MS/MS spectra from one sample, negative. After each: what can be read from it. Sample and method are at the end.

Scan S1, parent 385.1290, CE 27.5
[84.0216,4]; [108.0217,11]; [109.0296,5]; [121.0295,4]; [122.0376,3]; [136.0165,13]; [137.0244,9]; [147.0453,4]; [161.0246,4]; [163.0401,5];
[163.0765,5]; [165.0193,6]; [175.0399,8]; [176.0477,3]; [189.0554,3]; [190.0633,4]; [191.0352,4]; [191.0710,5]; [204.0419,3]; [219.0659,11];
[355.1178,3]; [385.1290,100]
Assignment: Ion C21H21O7-, likely [M-H]- of C21H22O7; structure open. Likely class: Furanoid lignans. Estimated probability 0.99.

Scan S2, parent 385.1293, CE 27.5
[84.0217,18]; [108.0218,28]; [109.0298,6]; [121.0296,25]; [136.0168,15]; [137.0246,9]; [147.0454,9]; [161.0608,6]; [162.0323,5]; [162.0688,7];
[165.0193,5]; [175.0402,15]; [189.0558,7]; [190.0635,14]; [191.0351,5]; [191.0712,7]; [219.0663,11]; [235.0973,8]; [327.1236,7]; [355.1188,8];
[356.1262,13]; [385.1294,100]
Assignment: Ion C21H21O7-, likely [M-H]- of C21H22O7; structure open. Likely class: Furanoid lignans. Estimated probability 1.00.

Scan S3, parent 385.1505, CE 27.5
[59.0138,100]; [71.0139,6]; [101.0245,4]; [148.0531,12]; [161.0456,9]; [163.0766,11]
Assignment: The ion is C18H25O9-. Estimated probability 1.00.
Chance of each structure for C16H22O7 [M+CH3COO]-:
  Eugenyl glucoside, C=CCc1ccc(OC2OC(CO)C(O)C(O)C2O)c(OC)c1, p=18%
  not listed, p=82%

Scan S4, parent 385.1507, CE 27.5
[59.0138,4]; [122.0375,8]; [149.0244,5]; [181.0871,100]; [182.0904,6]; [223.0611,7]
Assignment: Ion C18H25O9-, likely [M-H]- of C18H26O9; structure open. Estimated probability 0.98.

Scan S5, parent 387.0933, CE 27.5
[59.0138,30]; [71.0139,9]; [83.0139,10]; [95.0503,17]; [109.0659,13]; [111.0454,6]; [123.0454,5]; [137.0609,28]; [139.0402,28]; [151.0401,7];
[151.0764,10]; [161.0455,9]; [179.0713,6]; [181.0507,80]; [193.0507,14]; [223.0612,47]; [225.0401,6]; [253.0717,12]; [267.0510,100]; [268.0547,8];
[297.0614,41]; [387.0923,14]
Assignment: Ion C16H19O11-, likely [M-H]- of C16H20O11; structure open. Likely class: Organooxygen compounds. Estimated probability 0.99.

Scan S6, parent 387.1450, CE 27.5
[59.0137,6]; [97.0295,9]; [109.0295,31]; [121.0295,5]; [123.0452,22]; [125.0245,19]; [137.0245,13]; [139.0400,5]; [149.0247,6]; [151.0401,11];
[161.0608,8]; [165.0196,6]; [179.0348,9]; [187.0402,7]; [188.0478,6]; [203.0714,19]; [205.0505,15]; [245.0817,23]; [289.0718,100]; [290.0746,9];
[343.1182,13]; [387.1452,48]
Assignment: Ion C21H23O7-, likely [M-H]- of C21H24O7; structure open. Likely class: Flavonoids. Estimated probability 0.99.

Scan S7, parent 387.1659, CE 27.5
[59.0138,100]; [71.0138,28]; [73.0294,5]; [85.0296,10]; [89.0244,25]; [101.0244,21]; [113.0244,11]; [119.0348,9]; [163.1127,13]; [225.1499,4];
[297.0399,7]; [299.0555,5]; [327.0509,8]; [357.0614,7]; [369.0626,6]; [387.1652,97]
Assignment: Ion C18H27O9-, likely [M-H]- of C18H28O9; structure open. Likely class: Fatty Acyls. Estimated probability 0.95.
Chance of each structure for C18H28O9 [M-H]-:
  12:4+3O fatty acyl hexoside, O=C(O)CC1CCC(=O)C1CC=CCCOC1OC(CO)C(O)C(O)C1O, p=30%
  CC=CC(CC1C(=O)CCC1CC(=O)O)OC1OC(CO)C(O)C(O)C1O, p=7%
  beta-Glucopyranosyl-11-hydroxyjasmonic acid, CC(C=CCC1C(=O)CCC1CC(=O)O)OC1OC(CO)C(O)C(O)C1O, p=5%
  O=C(O)CC1CCC(=O)C1CC=CCCOC1C(CO)OC(O)C(O)C1O, p=4%
  CCC=CCC1C(=O)CC(OC2OC(CO)C(O)C(O)C2O)C1CC(=O)O, p=4%
  not listed, p=50%

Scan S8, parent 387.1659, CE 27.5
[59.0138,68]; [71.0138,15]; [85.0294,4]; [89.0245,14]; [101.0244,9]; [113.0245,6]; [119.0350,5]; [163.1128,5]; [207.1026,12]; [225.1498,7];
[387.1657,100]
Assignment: Ion C18H27O9-, likely [M-H]- of C18H28O9; structure open. Likely class: Fatty Acyls. Estimated probability 0.99.
Chance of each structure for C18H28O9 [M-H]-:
  12:4+3O fatty acyl hexoside, O=C(O)CC1CCC(=O)C1CC=CCCOC1OC(CO)C(O)C(O)C1O, p=30%
  CC=CC(CC1C(=O)CCC1CC(=O)O)OC1OC(CO)C(O)C(O)C1O, p=7%
  beta-Glucopyranosyl-11-hydroxyjasmonic acid, CC(C=CCC1C(=O)CCC1CC(=O)O)OC1OC(CO)C(O)C(O)C1O, p=5%
  O=C(O)CC1CCC(=O)C1CC=CCCOC1C(CO)OC(O)C(O)C1O, p=4%
  CCC=CCC1C(=O)CC(OC2OC(CO)C(O)C(O)C2O)C1CC(=O)O, p=4%
  not listed, p=50%

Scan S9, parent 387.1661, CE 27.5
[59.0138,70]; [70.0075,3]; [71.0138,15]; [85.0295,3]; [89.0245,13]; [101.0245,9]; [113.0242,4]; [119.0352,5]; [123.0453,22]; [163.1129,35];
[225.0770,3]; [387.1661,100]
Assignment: Ion C18H27O9-, likely [M-H]- of C18H28O9; structure open. Likely class: Fatty Acyls. Estimated probability 0.96.
Chance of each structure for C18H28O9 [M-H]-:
  12:4+3O fatty acyl hexoside, O=C(O)CC1CCC(=O)C1CC=CCCOC1OC(CO)C(O)C(O)C1O, p=30%
  CC=CC(CC1C(=O)CCC1CC(=O)O)OC1OC(CO)C(O)C(O)C1O, p=7%
  beta-Glucopyranosyl-11-hydroxyjasmonic acid, CC(C=CCC1C(=O)CCC1CC(=O)O)OC1OC(CO)C(O)C(O)C1O, p=5%
  O=C(O)CC1CCC(=O)C1CC=CCCOC1C(CO)OC(O)C(O)C1O, p=4%
  CCC=CCC1C(=O)CC(OC2OC(CO)C(O)C(O)C2O)C1CC(=O)O, p=4%
  not listed, p=50%

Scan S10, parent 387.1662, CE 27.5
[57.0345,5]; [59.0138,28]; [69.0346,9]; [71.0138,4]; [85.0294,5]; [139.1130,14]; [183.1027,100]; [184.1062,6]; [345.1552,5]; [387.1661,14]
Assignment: Ion C18H27O9-, likely [M-H]- of C18H28O9; structure open. Estimated probability 0.99.

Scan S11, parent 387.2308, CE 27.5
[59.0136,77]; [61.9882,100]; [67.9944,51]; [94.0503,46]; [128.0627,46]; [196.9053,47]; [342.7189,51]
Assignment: Unknown.

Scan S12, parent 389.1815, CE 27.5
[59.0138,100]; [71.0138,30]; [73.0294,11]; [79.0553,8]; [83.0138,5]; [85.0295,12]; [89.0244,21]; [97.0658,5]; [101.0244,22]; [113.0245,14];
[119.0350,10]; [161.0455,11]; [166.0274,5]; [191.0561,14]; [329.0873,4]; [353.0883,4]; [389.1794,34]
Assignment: Ion C18H29O9-, likely [M-H]- of C18H30O9; structure open. Estimated probability 0.96.

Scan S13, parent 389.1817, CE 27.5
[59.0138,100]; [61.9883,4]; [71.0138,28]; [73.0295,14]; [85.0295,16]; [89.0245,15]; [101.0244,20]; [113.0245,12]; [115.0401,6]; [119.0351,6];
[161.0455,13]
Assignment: Ion C18H29O9-, likely [M-H]- of C18H30O9; structure open. Estimated probability 0.97.

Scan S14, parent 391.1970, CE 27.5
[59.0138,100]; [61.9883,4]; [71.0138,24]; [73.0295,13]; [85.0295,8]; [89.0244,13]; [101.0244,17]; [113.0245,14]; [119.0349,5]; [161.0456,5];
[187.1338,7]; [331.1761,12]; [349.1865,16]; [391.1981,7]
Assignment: The ion is C18H31O9-. Likely class: Prenol lipids. Estimated probability 0.99.

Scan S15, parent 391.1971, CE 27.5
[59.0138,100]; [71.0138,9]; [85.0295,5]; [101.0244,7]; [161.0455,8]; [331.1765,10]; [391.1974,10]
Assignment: The ion is C18H31O9-. Likely class: Fatty Acyls. Estimated probability 1.00.

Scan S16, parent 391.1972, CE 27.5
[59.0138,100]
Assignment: The ion is C18H31O9-. Likely class: Fatty Acyls. Estimated probability 1.00.

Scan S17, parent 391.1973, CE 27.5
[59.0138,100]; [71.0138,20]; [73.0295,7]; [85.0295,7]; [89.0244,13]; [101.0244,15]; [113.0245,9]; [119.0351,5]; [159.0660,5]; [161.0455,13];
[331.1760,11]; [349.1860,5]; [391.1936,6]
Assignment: The ion is C18H31O9-. Likely class: Fatty Acyls. Estimated probability 1.00.

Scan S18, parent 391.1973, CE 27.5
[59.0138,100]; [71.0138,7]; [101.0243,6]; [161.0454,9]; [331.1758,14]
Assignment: The ion is C18H31O9-. Likely class: Fatty Acyls. Estimated probability 1.00.

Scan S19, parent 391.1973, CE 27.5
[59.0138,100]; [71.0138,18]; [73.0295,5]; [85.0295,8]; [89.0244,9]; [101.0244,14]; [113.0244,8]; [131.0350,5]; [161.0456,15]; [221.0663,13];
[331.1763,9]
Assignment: The ion is C18H31O9-. Likely class: Fatty Acyls. Estimated probability 1.00.

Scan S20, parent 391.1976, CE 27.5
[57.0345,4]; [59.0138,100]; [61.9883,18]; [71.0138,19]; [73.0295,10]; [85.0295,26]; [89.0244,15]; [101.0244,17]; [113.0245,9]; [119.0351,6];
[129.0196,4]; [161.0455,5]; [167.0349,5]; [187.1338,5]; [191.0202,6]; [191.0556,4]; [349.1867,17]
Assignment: The ion is C18H31O9-. Estimated probability 1.00.

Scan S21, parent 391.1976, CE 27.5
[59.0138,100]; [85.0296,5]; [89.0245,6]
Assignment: The ion is C18H31O9-. Likely class: Fatty Acyls. Estimated probability 1.00.

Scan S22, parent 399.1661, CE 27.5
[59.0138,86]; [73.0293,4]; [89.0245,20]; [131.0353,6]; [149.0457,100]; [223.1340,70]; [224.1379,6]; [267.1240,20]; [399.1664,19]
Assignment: Ion C19H27O9-, likely [M-H]- of C19H28O9; structure open. Estimated probability 0.86.

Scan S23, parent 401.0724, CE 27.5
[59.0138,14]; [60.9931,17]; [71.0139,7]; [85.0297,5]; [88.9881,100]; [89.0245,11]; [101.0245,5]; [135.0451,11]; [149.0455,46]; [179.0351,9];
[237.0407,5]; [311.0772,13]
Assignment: Tentative composition C16H17O12-. Estimated probability 0.61.

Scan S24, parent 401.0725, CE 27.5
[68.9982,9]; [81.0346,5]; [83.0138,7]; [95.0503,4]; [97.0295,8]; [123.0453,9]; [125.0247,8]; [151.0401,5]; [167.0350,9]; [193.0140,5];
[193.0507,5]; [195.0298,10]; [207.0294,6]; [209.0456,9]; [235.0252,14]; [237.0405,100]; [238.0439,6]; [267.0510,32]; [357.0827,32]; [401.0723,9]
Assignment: Ion C16H17O12-, likely [M-H]- of C16H18O12; structure open. Estimated probability 0.82.

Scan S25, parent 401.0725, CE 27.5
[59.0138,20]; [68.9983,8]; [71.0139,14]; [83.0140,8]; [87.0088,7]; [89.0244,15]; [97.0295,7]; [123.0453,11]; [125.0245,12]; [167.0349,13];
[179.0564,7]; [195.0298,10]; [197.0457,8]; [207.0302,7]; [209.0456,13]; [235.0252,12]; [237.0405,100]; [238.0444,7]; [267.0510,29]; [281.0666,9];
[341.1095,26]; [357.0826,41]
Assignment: Ion C16H17O12-, likely [M-H]- of C16H18O12; structure open. Estimated probability 0.80.

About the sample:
Organism listed for the study: Zanthoxylum armatum
Instrument: Q Exactive
Title: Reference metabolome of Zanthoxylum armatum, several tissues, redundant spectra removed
